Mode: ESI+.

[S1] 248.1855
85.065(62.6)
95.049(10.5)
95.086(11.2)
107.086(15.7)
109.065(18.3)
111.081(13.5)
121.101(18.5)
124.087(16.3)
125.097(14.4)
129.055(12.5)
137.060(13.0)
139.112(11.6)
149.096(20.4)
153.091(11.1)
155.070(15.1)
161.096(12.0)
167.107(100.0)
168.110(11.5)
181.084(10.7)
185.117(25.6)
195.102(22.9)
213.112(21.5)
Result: Likely formula C12H22O4 ([M+NH4]+, ion C12H26NO4+). Estimated probability 0.92. Retention 1.3 min.

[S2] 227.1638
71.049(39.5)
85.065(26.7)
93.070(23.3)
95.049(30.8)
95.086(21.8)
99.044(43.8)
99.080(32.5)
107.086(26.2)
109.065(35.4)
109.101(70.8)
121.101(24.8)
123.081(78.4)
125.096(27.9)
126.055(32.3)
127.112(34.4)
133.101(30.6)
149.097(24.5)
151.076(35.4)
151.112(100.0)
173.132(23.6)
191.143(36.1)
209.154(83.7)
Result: The ion is C13H23O3+. Estimated probability 1.00. Retention 1.3 min.

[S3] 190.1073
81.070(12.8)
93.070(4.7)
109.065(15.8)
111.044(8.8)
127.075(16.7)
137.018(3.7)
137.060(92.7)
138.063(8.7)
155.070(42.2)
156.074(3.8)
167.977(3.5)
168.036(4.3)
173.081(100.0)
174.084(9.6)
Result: Likely formula C8H12O4 ([M+NH4]+, ion C8H16NO4+). Estimated probability 0.96. Retention 1.4 min.

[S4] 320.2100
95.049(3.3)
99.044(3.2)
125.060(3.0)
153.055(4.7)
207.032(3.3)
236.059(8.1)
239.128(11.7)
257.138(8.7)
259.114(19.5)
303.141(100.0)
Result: Unknown. Retention 1.3 min.

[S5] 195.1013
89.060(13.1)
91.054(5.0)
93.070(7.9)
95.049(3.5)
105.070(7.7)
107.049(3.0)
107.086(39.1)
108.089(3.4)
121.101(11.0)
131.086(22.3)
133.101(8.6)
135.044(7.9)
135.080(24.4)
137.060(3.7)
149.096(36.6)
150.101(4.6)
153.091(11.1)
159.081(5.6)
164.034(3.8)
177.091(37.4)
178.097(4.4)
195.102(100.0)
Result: The ion is C11H15O3+. Estimated probability 1.00. Retention 1.4 min.

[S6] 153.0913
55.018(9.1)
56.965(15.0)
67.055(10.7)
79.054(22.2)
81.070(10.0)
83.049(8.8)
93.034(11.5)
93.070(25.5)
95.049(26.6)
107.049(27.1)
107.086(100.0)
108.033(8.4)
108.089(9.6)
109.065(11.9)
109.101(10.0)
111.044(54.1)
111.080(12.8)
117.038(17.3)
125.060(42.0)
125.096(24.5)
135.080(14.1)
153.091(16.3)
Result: The ion is C9H13O2+. Estimated probability 1.00. Retention 1.3 min.

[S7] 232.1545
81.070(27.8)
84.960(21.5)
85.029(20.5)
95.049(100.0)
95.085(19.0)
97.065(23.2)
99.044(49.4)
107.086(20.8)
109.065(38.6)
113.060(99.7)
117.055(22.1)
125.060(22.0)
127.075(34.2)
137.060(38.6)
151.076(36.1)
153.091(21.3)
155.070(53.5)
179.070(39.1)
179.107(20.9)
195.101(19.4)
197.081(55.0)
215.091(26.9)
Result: Likely formula C11H18O4 ([M+NH4]+, ion C11H22NO4+). Estimated probability 0.95. Retention 1.3 min.

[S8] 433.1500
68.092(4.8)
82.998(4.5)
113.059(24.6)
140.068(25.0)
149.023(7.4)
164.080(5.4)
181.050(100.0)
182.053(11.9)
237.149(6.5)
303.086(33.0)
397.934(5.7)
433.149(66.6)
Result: No annotation. Retention 1.3 min.

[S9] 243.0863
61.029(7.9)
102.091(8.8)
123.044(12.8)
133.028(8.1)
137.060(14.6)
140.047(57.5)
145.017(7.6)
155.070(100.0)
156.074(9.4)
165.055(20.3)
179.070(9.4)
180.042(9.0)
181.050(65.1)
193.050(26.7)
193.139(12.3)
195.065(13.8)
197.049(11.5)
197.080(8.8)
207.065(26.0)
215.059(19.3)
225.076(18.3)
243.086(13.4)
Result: Likely formula C11H14O6 ([M+H]+, ion C11H15O6+). Likely class: Organooxygen compounds. Estimated probability 0.99. Retention 1.3 min.
Chance of each structure for C11H14O6 [M+H]+: 2,3-dihydroxy-1-(4-hydroxy-3,5-dimethoxyphenyl)propan-1-one, COc1cc(C(=O)C(O)CO)cc(OC)c1O (0.48) | methyl 2-hydroxy-2-(4-hydroxy-3,5-dimethoxyphenyl)acetate, COC(=O)C(O)c1cc(OC)c(O)c(OC)c1 (0.04) | other (0.48)

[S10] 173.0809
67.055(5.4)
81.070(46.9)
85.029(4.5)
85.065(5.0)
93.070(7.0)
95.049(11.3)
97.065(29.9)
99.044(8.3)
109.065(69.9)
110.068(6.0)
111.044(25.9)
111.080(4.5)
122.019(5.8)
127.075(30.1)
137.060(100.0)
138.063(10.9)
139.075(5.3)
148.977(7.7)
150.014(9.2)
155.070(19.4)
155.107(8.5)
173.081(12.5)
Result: The ion is C8H13O4+. Estimated probability 1.00. Retention 1.4 min.

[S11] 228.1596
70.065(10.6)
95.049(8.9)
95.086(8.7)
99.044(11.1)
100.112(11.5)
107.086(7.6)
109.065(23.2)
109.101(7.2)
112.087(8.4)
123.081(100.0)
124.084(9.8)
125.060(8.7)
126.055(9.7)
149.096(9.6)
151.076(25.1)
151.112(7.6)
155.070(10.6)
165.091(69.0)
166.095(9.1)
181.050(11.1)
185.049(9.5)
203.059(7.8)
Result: Likely formula C12H18O3 ([M+NH4]+, ion C12H22NO3+). Estimated probability 0.92. Retention 1.4 min.

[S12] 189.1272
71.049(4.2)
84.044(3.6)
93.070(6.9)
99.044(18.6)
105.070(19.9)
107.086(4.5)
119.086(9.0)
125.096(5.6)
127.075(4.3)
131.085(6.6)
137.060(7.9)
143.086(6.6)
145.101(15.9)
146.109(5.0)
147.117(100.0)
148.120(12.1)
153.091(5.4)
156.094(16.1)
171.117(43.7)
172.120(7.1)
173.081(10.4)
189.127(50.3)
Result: The ion is C13H17O+. Estimated probability 0.93. Retention 1.3 min.

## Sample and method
Source: Homo sapiens
Acquired on: Q Exactive
Material: arm skin swab
Method: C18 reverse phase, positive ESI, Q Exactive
Extract: ethanol-water (9:1)
Time: day 5
MassIVE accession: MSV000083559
